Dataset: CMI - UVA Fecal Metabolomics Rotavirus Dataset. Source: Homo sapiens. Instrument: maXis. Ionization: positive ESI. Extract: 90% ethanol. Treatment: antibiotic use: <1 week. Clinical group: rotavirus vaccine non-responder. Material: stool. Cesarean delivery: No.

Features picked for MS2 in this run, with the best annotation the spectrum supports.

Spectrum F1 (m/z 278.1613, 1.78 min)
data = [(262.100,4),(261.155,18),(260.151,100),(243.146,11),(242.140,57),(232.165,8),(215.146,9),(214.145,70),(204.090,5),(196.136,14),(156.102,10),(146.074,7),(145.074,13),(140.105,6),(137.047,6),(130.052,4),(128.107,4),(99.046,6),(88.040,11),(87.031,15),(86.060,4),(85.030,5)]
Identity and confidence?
Ion C12H24NO6+, likely [M+H]+ of C12H23NO6; structure open. Confidence 0.95.
Assigned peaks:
  86.060 = C4H8NO+
  88.040 = C3H6NO2+
  128.107 = C7H14NO+
  156.102 = C8H14NO2+
  214.145 = C11H20NO3+ loss of CH2O2 + H2O
  242.140 = C12H20NO4+ loss of 2 H2O
  260.151 = C12H22NO5+ loss of H2O

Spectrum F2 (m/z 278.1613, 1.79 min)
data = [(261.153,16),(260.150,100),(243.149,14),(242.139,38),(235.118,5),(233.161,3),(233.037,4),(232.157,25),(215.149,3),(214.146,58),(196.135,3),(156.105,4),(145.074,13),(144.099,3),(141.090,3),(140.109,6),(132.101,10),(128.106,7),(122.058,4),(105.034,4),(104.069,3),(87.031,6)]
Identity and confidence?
Ion C12H24NO6+, likely [M+H]+ of C12H23NO6; structure open. Confidence 0.97.
Assigned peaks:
  214.146 = C11H20NO3+ loss of CH2O2 + H2O
  235.118 = C10H19O6+ loss of C2H5N
  242.139 = C12H20NO4+ loss of 2 H2O
  260.150 = C12H22NO5+ loss of H2O

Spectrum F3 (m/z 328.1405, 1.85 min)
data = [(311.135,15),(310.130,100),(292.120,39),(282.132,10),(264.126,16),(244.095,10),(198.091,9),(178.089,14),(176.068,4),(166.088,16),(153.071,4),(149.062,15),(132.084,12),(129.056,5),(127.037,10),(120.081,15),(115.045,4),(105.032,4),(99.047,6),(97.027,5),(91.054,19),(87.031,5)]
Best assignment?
Ion C15H22NO7+, likely [M+H]+ of C15H21NO7; structure open. Confidence 0.96.
Candidates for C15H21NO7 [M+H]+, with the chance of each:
  O=CC(NC(Cc1ccccc1)C(=O)O)C(O)C(O)C(O)CO (0.32)
  none of these (0.68)
Assigned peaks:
  91.054 = C7H7+
  120.081 = C8H10N+
  153.071 = C12H9+
  166.088 = C9H12NO2+
  198.091 = C13H12NO+
  292.120 = C15H18NO5+ loss of 2 H2O
  310.130 = C15H20NO6+ loss of H2O
